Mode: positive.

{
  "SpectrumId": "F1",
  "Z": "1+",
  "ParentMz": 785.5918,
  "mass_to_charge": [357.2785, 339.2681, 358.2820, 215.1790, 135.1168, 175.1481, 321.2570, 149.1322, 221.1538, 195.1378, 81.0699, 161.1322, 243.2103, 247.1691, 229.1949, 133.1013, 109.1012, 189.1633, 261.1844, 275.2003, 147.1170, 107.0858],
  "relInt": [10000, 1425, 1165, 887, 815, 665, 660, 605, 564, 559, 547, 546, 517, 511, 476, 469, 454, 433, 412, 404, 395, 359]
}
Composition C48H81O8+; not identified further. Class: Steroids and steroid derivatives. Estimated probability 1.00. It comes off at 5.8 min.
Structure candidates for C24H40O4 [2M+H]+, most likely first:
30% Deoxycholic acid, CC(CCC(=O)O)C1CCC2C3CCC4CC(O)CCC4(C)C3CC(O)C12C
13% ChenoDeoxyCholic acid, CC(CCC(=O)O)C1CCC2C3C(O)CC4CC(O)CCC4(C)C3CCC12C
5% Hyodeoxycholic acid, CC(CCC(=O)O)C1CCC2C3CC(O)C4CC(O)CCC4(C)C3CCC12C
4% CC(CCC(=O)O)C1CCC2C3CCC4CC(O)CCC4(C)C3C(O)CC12C
3% 1beta,3alpha-Dihydroxy-5beta-cholan-24-oic Acid, CC(CCC(=O)O)C1CCC2C3CCC4CC(O)CC(O)C4(C)C3CCC12C
45% other
Peak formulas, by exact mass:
m/z 357.2785 C24H37O2+
m/z 339.2681 C24H35O+
m/z 321.2570 C24H33+
m/z 275.2003 C18H27O2+
m/z 261.1844 C17H25O2+
m/z 247.1691 C16H23O2+
m/z 243.2103 C18H27+
m/z 229.1949 C17H25+
m/z 221.1538 C14H21O2+
m/z 215.1790 C16H23+
m/z 195.1378 C12H19O2+
m/z 189.1633 C14H21+
m/z 175.1481 C13H19+
m/z 161.1322 C12H17+
m/z 149.1322 C11H17+
m/z 135.1168 C10H15+
m/z 133.1013 C10H13+
m/z 109.1012 C8H13+
m/z 81.0699 C6H9+

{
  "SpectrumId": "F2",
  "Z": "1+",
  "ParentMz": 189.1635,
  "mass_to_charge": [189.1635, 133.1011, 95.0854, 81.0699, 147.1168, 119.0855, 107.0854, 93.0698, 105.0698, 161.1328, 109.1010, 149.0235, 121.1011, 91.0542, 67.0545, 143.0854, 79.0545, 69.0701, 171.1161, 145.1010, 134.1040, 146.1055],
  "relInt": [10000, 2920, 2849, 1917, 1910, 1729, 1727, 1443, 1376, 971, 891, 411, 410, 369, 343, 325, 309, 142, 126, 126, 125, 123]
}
Composition C14H21+; not identified further. Possibly formed in the source. Estimated probability 1.00. It comes off at 5.8 min.
Peak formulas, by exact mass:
m/z 189.1635 C14H21+ precursor
m/z 161.1328 C12H17+ (loss of C2H4)
m/z 147.1168 C11H15+ (loss of C3H6)
m/z 145.1010 C11H13+ (loss of C3H8)
m/z 133.1011 C10H13+ (loss of C4H8)
m/z 121.1011 C9H13+ (loss of C5H8)
m/z 119.0855 C9H11+ (loss of C5H10)
m/z 109.1010 C8H13+ (loss of C6H8)
m/z 107.0854 C8H11+ (loss of C6H10)
m/z 105.0698 C8H9+ (loss of C6H12)
m/z 95.0854 C7H11+ (loss of C7H10)
m/z 93.0698 C7H9+ (loss of C7H12)
m/z 91.0542 C7H7+ (loss of C7H14)
m/z 81.0699 C6H9+ (loss of C8H12)
m/z 79.0545 C6H7+ (loss of C8H14)
m/z 69.0701 C5H9+ (loss of C9H12)
m/z 67.0545 C5H7+ (loss of C9H14)

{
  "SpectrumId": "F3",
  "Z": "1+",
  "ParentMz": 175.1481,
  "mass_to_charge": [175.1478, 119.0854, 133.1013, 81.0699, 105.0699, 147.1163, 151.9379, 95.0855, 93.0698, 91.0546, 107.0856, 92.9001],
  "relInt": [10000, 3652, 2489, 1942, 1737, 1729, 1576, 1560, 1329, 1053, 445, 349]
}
Composition C13H19+; not identified further. Estimated probability 1.00. It comes off at 5.8 min.
Peak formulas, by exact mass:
m/z 175.1478 C13H19+ precursor
m/z 147.1163 C11H15+ (loss of C2H4)
m/z 133.1013 C10H13+ (loss of C3H6)
m/z 119.0854 C9H11+ (loss of C4H8)
m/z 107.0856 C8H11+ (loss of C5H8)
m/z 105.0699 C8H9+ (loss of C5H10)
m/z 95.0855 C7H11+ (loss of C6H8)
m/z 93.0698 C7H9+ (loss of C6H10)
m/z 91.0546 C7H7+ (loss of C6H12)
m/z 81.0699 C6H9+ (loss of C7H10)

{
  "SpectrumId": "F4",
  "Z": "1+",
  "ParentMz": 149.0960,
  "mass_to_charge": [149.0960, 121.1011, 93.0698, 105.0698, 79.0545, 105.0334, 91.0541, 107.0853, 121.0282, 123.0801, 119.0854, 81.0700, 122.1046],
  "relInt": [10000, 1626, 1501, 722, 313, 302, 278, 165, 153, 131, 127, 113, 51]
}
Composition C10H13O+; not identified further. Estimated probability 1.00. It comes off at 5.8 min.
Peak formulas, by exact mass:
m/z 149.0960 C10H13O+ precursor
m/z 123.0801 C8H11O+ (loss of C2H2)
m/z 121.1011 C9H13+ (loss of CO)
m/z 119.0854 C9H11+ (loss of CH2O)
m/z 107.0853 C8H11+ (loss of C2H2O)
m/z 105.0698 C8H9+ (loss of C2H4O)
m/z 105.0334 C7H5O+ (loss of C3H8)
m/z 93.0698 C7H9+ (loss of C3H4O)
m/z 91.0541 C7H7+ (loss of C3H6O)
m/z 81.0700 C6H9+ (loss of C4H4O)
m/z 79.0545 C6H7+ (loss of C4H6O)

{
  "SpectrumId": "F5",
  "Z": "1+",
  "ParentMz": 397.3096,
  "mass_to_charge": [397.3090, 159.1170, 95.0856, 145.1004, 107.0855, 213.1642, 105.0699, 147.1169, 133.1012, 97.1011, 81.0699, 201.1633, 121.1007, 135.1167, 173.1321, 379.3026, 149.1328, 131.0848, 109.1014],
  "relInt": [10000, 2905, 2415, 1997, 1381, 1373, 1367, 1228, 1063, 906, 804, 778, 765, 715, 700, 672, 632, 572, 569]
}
Composition C27H41O2+; not identified further. Class: Steroids and steroid derivatives. Estimated probability 1.00. It comes off at 5.8 min.
Structure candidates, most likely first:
22% 3beta,7alpha-Dihydroxy-5-cholestenoate, CC(CCCC(C)C1CCC2C3C(O)C=C4CC(O)CCC4(C)C3CCC12C)C(=O)O as [M+H-2H2O]+
4% CC(CCCC(C)C1CCC2C3C=CC4=CC(O)CCC4(C)C3CCC12C)C(=O)O as [M+H-H2O]+
4% 3beta,4beta-dihydroxycholest-5-en-26-oate, CC(CCCC(C)C1CCC2C3CC=C4C(O)C(O)CCC4(C)C3CCC12C)C(=O)O as [M+H-2H2O]+
70% other
Peak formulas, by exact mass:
m/z 397.3090 C27H41O2+ precursor
m/z 213.1642 C16H21+ (loss of C11H20O2)
m/z 201.1633 C15H21+ (loss of C12H20O2)
m/z 173.1321 C13H17+
m/z 159.1170 C12H15+
m/z 149.1328 C11H17+
m/z 147.1169 C11H15+
m/z 145.1004 C11H13+
m/z 135.1167 C10H15+
m/z 133.1012 C10H13+
m/z 131.0848 C10H11+
m/z 121.1007 C9H13+
m/z 109.1014 C8H13+
m/z 107.0855 C8H11+
m/z 105.0699 C8H9+
m/z 97.1011 C7H13+
m/z 95.0856 C7H11+
m/z 81.0699 C6H9+

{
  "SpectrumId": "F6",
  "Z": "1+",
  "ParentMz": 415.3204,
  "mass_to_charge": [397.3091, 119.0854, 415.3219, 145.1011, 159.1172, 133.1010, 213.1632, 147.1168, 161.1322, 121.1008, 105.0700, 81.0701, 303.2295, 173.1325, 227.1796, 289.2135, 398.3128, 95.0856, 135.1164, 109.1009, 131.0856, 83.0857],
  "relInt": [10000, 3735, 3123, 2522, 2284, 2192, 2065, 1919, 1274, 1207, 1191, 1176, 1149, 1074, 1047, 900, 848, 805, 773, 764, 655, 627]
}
Composition C27H43O3+; not identified further. Class: Steroids and steroid derivatives. Estimated probability 1.00. It comes off at 5.8 min.
Peak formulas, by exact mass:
m/z 415.3219 C27H43O3+ precursor
m/z 397.3091 C27H41O2+ (loss of H2O)
m/z 227.1796 C17H23+ (loss of C10H20O3)
m/z 213.1632 C16H21+
m/z 173.1325 C13H17+
m/z 161.1322 C12H17+
m/z 159.1172 C12H15+
m/z 147.1168 C11H15+
m/z 145.1011 C11H13+
m/z 135.1164 C10H15+
m/z 133.1010 C10H13+
m/z 131.0856 C10H11+
m/z 121.1008 C9H13+
m/z 119.0854 C9H11+
m/z 109.1009 C8H13+
m/z 105.0700 C8H9+
m/z 95.0856 C7H11+
m/z 83.0857 C6H11+
m/z 81.0701 C6H9+

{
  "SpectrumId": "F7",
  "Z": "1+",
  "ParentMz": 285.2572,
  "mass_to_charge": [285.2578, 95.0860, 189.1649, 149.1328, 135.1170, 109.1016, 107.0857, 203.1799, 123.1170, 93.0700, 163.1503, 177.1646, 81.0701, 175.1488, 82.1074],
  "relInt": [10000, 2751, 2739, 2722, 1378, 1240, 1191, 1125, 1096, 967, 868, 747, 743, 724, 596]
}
Composition C21H33+; not identified further. Class: Steroids and steroid derivatives. Estimated probability 1.00. It comes off at 6.0 min.
Structure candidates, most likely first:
45% pregnanediol, CC(O)C1CCC2C3CCC4CC(O)CCC4(C)C3CCC12C as [M+H-2H2O]+
4% 5alpha-pregnene-3beta-ol, C=CC1CCC2C3CCC4CC(O)CCC4(C)C3CCC12C as [M+H-H2O]+
51% other
Peak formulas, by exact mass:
m/z 285.2578 C21H33+ precursor
m/z 203.1799 C15H23+ (loss of C6H10)
m/z 177.1646 C13H21+ (loss of C8H12)
m/z 175.1488 C13H19+ (loss of C8H14)
m/z 149.1328 C11H17+ (loss of C10H16)
m/z 135.1170 C10H15+ (loss of C11H18)
m/z 123.1170 C9H15+ (loss of C12H18)
m/z 109.1016 C8H13+ (loss of C13H20)
m/z 107.0857 C8H11+ (loss of C13H22)
m/z 95.0860 C7H11+ (loss of C14H22)
m/z 93.0700 C7H9+ (loss of C14H24)
m/z 81.0701 C6H9+

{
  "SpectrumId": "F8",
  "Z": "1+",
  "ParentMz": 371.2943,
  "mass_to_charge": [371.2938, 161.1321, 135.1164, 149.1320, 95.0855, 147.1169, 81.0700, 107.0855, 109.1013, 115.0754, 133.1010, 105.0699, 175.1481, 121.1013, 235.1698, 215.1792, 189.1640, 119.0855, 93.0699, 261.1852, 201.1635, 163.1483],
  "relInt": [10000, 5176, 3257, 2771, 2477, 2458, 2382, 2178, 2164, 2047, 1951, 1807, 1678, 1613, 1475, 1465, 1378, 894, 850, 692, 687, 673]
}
Composition C25H39O2+; not identified further. Estimated probability 1.00. It comes off at 6.0 min.
Peak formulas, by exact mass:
m/z 371.2938 C25H39O2+ precursor
m/z 261.1852 C17H25O2+ (loss of C8H14)
m/z 235.1698 C15H23O2+ (loss of C10H16)
m/z 215.1792 C16H23+ (loss of C9H16O2)
m/z 201.1635 C15H21+ (loss of C10H18O2)
m/z 189.1640 C14H21+ (loss of C11H18O2)
m/z 175.1481 C13H19+ (loss of C12H20O2)
m/z 163.1483 C12H19+
m/z 161.1321 C12H17+
m/z 149.1320 C11H17+
m/z 147.1169 C11H15+
m/z 135.1164 C10H15+
m/z 133.1010 C10H13+
m/z 121.1013 C9H13+
m/z 119.0855 C9H11+
m/z 115.0754 C6H11O2+
m/z 109.1013 C8H13+
m/z 107.0855 C8H11+
m/z 105.0699 C8H9+
m/z 95.0855 C7H11+
m/z 93.0699 C7H9+
m/z 81.0700 C6H9+

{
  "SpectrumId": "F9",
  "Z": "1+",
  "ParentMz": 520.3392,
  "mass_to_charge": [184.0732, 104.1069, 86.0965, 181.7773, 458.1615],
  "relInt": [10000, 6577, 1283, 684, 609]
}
LPC 18:2, C26H50NO7P, [M+H]+; lysophosphatidylcholine by its class-specific fragments. It comes off at 6.0 min.
Peak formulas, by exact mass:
m/z 184.0732 C5H15NO4P+
m/z 104.1069 C5H14NO+
m/z 86.0965 C5H12N+

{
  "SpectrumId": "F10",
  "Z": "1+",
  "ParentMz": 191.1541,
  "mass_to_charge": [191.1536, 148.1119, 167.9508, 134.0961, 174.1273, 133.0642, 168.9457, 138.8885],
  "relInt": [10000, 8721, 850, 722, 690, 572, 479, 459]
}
Likely formula C12H18N2 ([M+H]+, ion C12H19N2+). Estimated probability 0.88. It comes off at 6.1 min.
Peak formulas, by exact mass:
m/z 191.1536 C12H19N2+ precursor
m/z 174.1273 C12H16N+ (loss of NH3)
m/z 148.1119 C10H14N+ (loss of C2H5N)
m/z 134.0961 C9H12N+ (loss of C3H7N)

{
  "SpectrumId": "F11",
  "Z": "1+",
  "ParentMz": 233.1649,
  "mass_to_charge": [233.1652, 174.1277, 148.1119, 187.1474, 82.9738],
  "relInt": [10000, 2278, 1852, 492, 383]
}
Likely formula C14H20N2O ([M+H]+, ion C14H21N2O+). Estimated probability 0.90. It comes off at 6.1 min.
Peak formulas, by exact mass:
m/z 233.1652 C14H21N2O+ precursor
m/z 174.1277 C12H16N+ (loss of C2H5NO)
m/z 148.1119 C10H14N+ (loss of C4H7NO)

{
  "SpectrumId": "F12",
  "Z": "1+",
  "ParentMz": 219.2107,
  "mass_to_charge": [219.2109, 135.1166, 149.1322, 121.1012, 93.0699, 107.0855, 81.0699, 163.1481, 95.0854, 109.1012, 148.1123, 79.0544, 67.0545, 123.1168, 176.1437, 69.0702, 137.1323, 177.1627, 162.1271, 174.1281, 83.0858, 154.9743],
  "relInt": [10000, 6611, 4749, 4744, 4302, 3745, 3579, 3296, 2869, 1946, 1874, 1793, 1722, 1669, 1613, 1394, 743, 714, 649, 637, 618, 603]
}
Composition C16H27+; not identified further. Estimated probability 1.00. It comes off at 6.1 min.
Peak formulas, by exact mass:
m/z 219.2109 C16H27+ precursor
m/z 177.1627 C13H21+ (loss of C3H6)
m/z 163.1481 C12H19+ (loss of C4H8)
m/z 149.1322 C11H17+ (loss of C5H10)
m/z 137.1323 C10H17+ (loss of C6H10)
m/z 135.1166 C10H15+ (loss of C6H12)
m/z 123.1168 C9H15+ (loss of C7H12)
m/z 121.1012 C9H13+ (loss of C7H14)
m/z 109.1012 C8H13+ (loss of C8H14)
m/z 107.0855 C8H11+ (loss of C8H16)
m/z 95.0854 C7H11+ (loss of C9H16)
m/z 93.0699 C7H9+ (loss of C9H18)
m/z 83.0858 C6H11+ (loss of C10H16)
m/z 81.0699 C6H9+ (loss of C10H18)
m/z 79.0544 C6H7+ (loss of C10H20)
m/z 69.0702 C5H9+ (loss of C11H18)
m/z 67.0545 C5H7+ (loss of C11H20)

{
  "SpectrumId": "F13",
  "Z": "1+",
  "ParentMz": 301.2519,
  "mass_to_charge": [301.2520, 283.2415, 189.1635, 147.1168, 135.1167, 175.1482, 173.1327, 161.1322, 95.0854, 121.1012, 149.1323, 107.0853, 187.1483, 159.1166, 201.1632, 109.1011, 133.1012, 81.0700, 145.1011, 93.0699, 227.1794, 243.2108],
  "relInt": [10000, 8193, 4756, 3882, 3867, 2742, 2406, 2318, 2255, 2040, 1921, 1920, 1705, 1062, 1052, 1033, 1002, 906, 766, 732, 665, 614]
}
Composition C21H33O+; not identified further. Class: Steroids and steroid derivatives. Estimated probability 1.00. It comes off at 6.2 min.
Peak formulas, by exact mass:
m/z 301.2520 C21H33O+ precursor
m/z 283.2415 C21H31+ (loss of H2O)
m/z 243.2108 C18H27+ (loss of C3H6O)
m/z 227.1794 C17H23+ (loss of C4H10O)
m/z 201.1632 C15H21+ (loss of C6H12O)
m/z 189.1635 C14H21+ (loss of C7H12O)
m/z 187.1483 C14H19+ (loss of C7H14O)
m/z 175.1482 C13H19+ (loss of C8H14O)
m/z 173.1327 C13H17+ (loss of C8H16O)
m/z 161.1322 C12H17+ (loss of C9H16O)
m/z 159.1166 C12H15+ (loss of C9H18O)
m/z 149.1323 C11H17+ (loss of C10H16O)
m/z 147.1168 C11H15+ (loss of C10H18O)
m/z 145.1011 C11H13+ (loss of C10H20O)
m/z 135.1167 C10H15+ (loss of C11H18O)
m/z 133.1012 C10H13+ (loss of C11H20O)
m/z 121.1012 C9H13+ (loss of C12H20O)
m/z 109.1011 C8H13+ (loss of C13H20O)
m/z 107.0853 C8H11+ (loss of C13H22O)
m/z 95.0854 C7H11+
m/z 93.0699 C7H9+
m/z 81.0700 C6H9+

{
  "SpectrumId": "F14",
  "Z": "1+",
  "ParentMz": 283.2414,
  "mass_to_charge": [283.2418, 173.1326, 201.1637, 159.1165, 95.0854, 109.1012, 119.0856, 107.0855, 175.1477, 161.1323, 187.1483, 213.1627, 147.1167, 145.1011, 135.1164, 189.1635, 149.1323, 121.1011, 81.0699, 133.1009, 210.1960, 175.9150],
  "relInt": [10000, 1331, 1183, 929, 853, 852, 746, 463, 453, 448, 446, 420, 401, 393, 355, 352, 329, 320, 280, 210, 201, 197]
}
Composition C21H31+; not identified further. Estimated probability 0.95. It comes off at 6.2 min.
Structure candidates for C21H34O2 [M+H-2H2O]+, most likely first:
16% C=CC1CCC2C3C(O)CC4CC(O)CCC4(C)C3CCC12C
9% C=CC1CCC2C3CCC4CC(O)CCC4(C)C3CC(O)C12C
75% other
Peak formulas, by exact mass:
m/z 283.2418 C21H31+ precursor
m/z 213.1627 C16H21+ (loss of C5H10)
m/z 201.1637 C15H21+ (loss of C6H10)
m/z 189.1635 C14H21+ (loss of C7H10)
m/z 187.1483 C14H19+ (loss of C7H12)
m/z 175.1477 C13H19+ (loss of C8H12)
m/z 173.1326 C13H17+ (loss of C8H14)
m/z 161.1323 C12H17+ (loss of C9H14)
m/z 159.1165 C12H15+ (loss of C9H16)
m/z 149.1323 C11H17+ (loss of C10H14)
m/z 147.1167 C11H15+ (loss of C10H16)
m/z 145.1011 C11H13+ (loss of C10H18)
m/z 135.1164 C10H15+ (loss of C11H16)
m/z 133.1009 C10H13+ (loss of C11H18)
m/z 121.1011 C9H13+ (loss of C12H18)
m/z 119.0856 C9H11+ (loss of C12H20)
m/z 109.1012 C8H13+ (loss of C13H18)
m/z 107.0855 C8H11+ (loss of C13H20)
m/z 95.0854 C7H11+ (loss of C14H20)
m/z 81.0699 C6H9+

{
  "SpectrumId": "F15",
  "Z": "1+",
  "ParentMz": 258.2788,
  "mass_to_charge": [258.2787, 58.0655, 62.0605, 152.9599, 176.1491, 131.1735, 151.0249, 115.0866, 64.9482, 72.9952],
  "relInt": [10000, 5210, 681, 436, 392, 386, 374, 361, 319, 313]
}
Composition C16H36NO+; not identified further. Estimated probability 0.98. It comes off at 6.2 min.
Peak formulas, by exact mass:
m/z 258.2787 C16H36NO+ precursor
m/z 62.0605 C2H8NO+ (loss of C14H28)
m/z 58.0655 C3H8N+

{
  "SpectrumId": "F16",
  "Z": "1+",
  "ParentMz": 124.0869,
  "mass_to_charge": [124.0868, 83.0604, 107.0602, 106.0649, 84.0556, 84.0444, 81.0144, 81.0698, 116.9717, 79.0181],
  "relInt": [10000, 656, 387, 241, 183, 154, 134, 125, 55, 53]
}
Composition C6H10N3+; not identified further. Class: Diazines. Estimated probability 1.00. It comes off at 6.2 min.
Peak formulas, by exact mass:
m/z 124.0868 C6H10N3+ precursor
m/z 107.0602 C6H7N2+ (loss of NH3)
m/z 84.0556 C3H6N3+ (loss of C3H4)
m/z 83.0604 C4H7N2+ (loss of C2H3N)

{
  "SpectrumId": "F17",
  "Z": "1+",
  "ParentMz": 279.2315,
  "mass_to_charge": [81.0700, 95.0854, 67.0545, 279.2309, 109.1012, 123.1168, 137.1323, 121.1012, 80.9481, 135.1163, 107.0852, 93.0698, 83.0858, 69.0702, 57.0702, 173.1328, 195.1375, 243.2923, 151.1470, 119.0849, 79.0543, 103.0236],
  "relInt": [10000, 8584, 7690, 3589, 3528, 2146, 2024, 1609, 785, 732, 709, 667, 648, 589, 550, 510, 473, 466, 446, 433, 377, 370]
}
Composition C18H31O2+; not identified further. Class: Fatty Acyls. Estimated probability 1.00. It comes off at 6.3 min.
Peak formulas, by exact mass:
m/z 279.2309 C18H31O2+ precursor
m/z 195.1375 C12H19O2+ (loss of C6H12)
m/z 137.1323 C10H17+ (loss of C8H14O2)
m/z 135.1163 C10H15+ (loss of C8H16O2)
m/z 123.1168 C9H15+ (loss of C9H16O2)
m/z 121.1012 C9H13+ (loss of C9H18O2)
m/z 119.0849 C9H11+ (loss of C9H20O2)
m/z 109.1012 C8H13+ (loss of C10H18O2)
m/z 107.0852 C8H11+ (loss of C10H20O2)
m/z 95.0854 C7H11+ (loss of C11H20O2)
m/z 93.0698 C7H9+ (loss of C11H22O2)
m/z 83.0858 C6H11+ (loss of C12H20O2)
m/z 81.0700 C6H9+ (loss of C12H22O2)
m/z 69.0702 C5H9+
m/z 67.0545 C5H7+
m/z 57.0702 C4H9+

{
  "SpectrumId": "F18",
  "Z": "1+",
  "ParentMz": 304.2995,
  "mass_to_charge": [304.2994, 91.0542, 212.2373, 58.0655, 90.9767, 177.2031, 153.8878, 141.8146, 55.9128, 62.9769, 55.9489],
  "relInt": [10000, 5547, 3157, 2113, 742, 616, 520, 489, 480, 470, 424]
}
Benzododecinium, CCCCCCCCCCCC[N+](C)(C)Cc1ccccc1 or a close isomer (C21H38N, [M]+). Class: Benzene and substituted derivatives. Estimated probability 0.94. It comes off at 6.4 min.
Structure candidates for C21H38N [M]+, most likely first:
94% Benzododecinium, CCCCCCCCCCCC[N+](C)(C)Cc1ccccc1
6% other
Peak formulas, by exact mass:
m/z 304.2994 C21H38N+ precursor
m/z 212.2373 C14H30N+ (loss of C7H8)
m/z 91.0542 C7H7+
m/z 58.0655 C3H8N+

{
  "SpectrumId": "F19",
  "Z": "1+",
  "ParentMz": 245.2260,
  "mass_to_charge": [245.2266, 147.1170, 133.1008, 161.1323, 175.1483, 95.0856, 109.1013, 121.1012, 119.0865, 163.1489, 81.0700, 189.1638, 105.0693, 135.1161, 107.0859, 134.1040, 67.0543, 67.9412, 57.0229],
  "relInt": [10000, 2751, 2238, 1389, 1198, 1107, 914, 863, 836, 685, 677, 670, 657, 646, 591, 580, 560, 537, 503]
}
Composition C18H29+; not identified further. Estimated probability 1.00. It comes off at 6.5 min.
Peak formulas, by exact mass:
m/z 245.2266 C18H29+ precursor
m/z 189.1638 C14H21+ (loss of C4H8)
m/z 175.1483 C13H19+ (loss of C5H10)
m/z 163.1489 C12H19+ (loss of C6H10)
m/z 161.1323 C12H17+ (loss of C6H12)
m/z 147.1170 C11H15+ (loss of C7H14)
m/z 135.1161 C10H15+ (loss of C8H14)
m/z 133.1008 C10H13+ (loss of C8H16)
m/z 121.1012 C9H13+ (loss of C9H16)
m/z 109.1013 C8H13+ (loss of C10H16)
m/z 107.0859 C8H11+ (loss of C10H18)
m/z 105.0693 C8H9+ (loss of C10H20)
m/z 95.0856 C7H11+ (loss of C11H18)
m/z 81.0700 C6H9+ (loss of C12H20)
m/z 67.0543 C5H7+ (loss of C13H22)

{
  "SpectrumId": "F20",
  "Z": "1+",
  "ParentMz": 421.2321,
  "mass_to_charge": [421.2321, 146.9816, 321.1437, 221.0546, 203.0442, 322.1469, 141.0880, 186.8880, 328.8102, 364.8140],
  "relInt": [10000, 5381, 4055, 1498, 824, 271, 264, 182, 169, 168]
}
Likely formula C18H39O7P ([M+Na]+, ion C18H39NaO7P+). Class: Organic phosphoric acids and derivatives. Estimated probability 1.00. It comes off at 6.5 min.
Structure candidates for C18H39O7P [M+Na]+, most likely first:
17% Tri(butoxyethyl)phosphate, CCCCOCCOP(=O)(OCCOCCCC)OCCOCCCC
83% other
Peak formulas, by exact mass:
m/z 421.2321 C18H39NaO7P+ precursor
m/z 321.1437 C12H27NaO6P+ (loss of C6H12O)
m/z 221.0546 C6H15NaO5P+
m/z 203.0442 C6H13NaO4P+
m/z 146.9816 C2H5NaO4P+
m/z 141.0880 C6H14NaO2+

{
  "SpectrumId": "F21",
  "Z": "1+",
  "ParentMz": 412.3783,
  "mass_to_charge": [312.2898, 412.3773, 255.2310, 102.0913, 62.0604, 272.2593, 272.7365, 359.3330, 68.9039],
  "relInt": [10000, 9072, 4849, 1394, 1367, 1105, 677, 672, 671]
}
Likely formula C25H49NO3 ([M+H]+, ion C25H50NO3+). Class: Fatty Acyls. Estimated probability 0.88. It comes off at 6.6 min.
Structure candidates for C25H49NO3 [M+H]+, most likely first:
18% CCCCCCCCCCCCCC(=O)OCCN1C(C)(C)CC(O)CC1(C)C (in silico)
82% other
Peak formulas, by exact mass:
m/z 412.3773 C25H50NO3+ precursor
m/z 312.2898 C19H38NO2+ (loss of C6H12O)
m/z 272.2593 C16H34NO2+ (loss of C9H16O)
m/z 255.2310 C16H31O2+ (loss of C9H19NO)
m/z 102.0913 C5H12NO+
m/z 62.0604 C2H8NO+

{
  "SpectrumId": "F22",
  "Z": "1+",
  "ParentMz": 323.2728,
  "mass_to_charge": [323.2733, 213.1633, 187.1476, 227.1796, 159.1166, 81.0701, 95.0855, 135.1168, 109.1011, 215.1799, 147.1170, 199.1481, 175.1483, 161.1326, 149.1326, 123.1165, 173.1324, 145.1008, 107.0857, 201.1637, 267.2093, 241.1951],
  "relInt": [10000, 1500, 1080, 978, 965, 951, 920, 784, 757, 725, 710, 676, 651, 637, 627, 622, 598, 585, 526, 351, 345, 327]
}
Composition C24H35+; not identified further. Estimated probability 0.94. It comes off at 6.6 min.
Peak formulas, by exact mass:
m/z 323.2733 C24H35+ precursor
m/z 241.1951 C18H25+ (loss of C6H10)
m/z 227.1796 C17H23+ (loss of C7H12)
m/z 215.1799 C16H23+ (loss of C8H12)
m/z 213.1633 C16H21+ (loss of C8H14)
m/z 201.1637 C15H21+ (loss of C9H14)
m/z 199.1481 C15H19+ (loss of C9H16)
m/z 187.1476 C14H19+ (loss of C10H16)
m/z 175.1483 C13H19+ (loss of C11H16)
m/z 173.1324 C13H17+ (loss of C11H18)
m/z 161.1326 C12H17+ (loss of C12H18)
m/z 159.1166 C12H15+ (loss of C12H20)
m/z 149.1326 C11H17+ (loss of C13H18)
m/z 147.1170 C11H15+ (loss of C13H20)
m/z 145.1008 C11H13+ (loss of C13H22)
m/z 135.1168 C10H15+ (loss of C14H20)
m/z 123.1165 C9H15+
m/z 109.1011 C8H13+
m/z 107.0857 C8H11+
m/z 95.0855 C7H11+
m/z 81.0701 C6H9+

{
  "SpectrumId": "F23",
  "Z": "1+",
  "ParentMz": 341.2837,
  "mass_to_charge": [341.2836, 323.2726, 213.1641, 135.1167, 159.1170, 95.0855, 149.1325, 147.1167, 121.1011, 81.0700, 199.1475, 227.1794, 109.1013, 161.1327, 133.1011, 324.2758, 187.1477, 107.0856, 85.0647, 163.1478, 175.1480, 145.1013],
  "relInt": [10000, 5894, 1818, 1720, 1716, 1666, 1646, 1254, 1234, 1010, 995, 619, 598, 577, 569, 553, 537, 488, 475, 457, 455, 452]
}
Likely formula C24H40O3 ([M+H-2H2O]+, ion C24H37O+). Class: Steroids and steroid derivatives. Estimated probability 0.78. It comes off at 6.6 min.
Structure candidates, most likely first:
6% CC(CCC=O)C1CCC2C3C(O)CC4CCCCC4(C)C3CC(O)C12C as [M+H-2H2O]+
5% CC(CCC=O)C1CCC2C3CCC4CC(=O)CCC4(C)C3CCC12C as [M+H-H2O]+
4% Lithocholic acid, CC(CCC(=O)O)C1CCC2C3CCC4CC(O)CCC4(C)C3CCC12C as [M+H-2H2O]+
3% CC(CCC=O)C1CCC2C3CC(O)C4CC(O)CCC4(C)C3CCC12C as [M+H-2H2O]+
82% other
Peak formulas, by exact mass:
m/z 341.2836 C24H37O+ precursor
m/z 323.2726 C24H35+ (loss of H2O)
m/z 227.1794 C17H23+ (loss of C7H14O)
m/z 213.1641 C16H21+ (loss of C8H16O)
m/z 199.1475 C15H19+ (loss of C9H18O)
m/z 187.1477 C14H19+ (loss of C10H18O)
m/z 175.1480 C13H19+ (loss of C11H18O)
m/z 163.1478 C12H19+ (loss of C12H18O)
m/z 161.1327 C12H17+ (loss of C12H20O)
m/z 159.1170 C12H15+ (loss of C12H22O)
m/z 149.1325 C11H17+ (loss of C13H20O)
m/z 147.1167 C11H15+ (loss of C13H22O)
m/z 145.1013 C11H13+ (loss of C13H24O)
m/z 135.1167 C10H15+
m/z 133.1011 C10H13+
m/z 121.1011 C9H13+
m/z 109.1013 C8H13+
m/z 107.0856 C8H11+
m/z 95.0855 C7H11+
m/z 85.0647 C5H9O+
m/z 81.0700 C6H9+

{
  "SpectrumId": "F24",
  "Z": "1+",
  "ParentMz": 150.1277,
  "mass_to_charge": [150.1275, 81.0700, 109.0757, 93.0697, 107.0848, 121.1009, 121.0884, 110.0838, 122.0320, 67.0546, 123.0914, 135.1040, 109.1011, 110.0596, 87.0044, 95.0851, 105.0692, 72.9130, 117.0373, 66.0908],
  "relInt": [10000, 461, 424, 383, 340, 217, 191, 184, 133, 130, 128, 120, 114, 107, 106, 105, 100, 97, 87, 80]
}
Composition C10H16N+; not identified further. Estimated probability 0.91. It comes off at 6.7 min.
Peak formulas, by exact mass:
m/z 150.1275 C10H16N+ precursor
m/z 135.1040 C9H13N+•
m/z 121.1009 C9H13+ (loss of CH3N)
m/z 121.0884 C8H11N+•
m/z 109.1011 C8H13+ (loss of C2H3N)
m/z 107.0848 C8H11+ (loss of C2H5N)
m/z 105.0692 C8H9+ (loss of C2H7N)
m/z 95.0851 C7H11+ (loss of C3H5N)
m/z 93.0697 C7H9+ (loss of C3H7N)
m/z 81.0700 C6H9+ (loss of C4H7N)
m/z 67.0546 C5H7+ (loss of C5H9N)

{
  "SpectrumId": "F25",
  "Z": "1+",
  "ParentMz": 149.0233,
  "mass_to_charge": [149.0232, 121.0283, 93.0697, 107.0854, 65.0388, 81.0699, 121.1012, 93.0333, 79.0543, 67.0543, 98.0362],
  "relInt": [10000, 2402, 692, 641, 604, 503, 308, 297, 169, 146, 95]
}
Composition C8H5O3+; not identified further. Estimated probability 1.00. It comes off at 6.7 min.
Peak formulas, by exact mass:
m/z 149.0232 C8H5O3+ precursor
m/z 121.0283 C7H5O2+ (loss of CO)
m/z 93.0333 C6H5O+ (loss of C2O2)
m/z 65.0388 C5H5+ (loss of C3O3)

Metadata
Source: Rattus norvegicus
Mass spectrometer: Q Exactive
Extract: 50% MeOH
Setting: site NY
Method: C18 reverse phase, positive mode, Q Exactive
Material: cecum
Title: CMI - SEED - Cecum Metabolomics
Tags: rat, cecum, SEED, CMI
Accession: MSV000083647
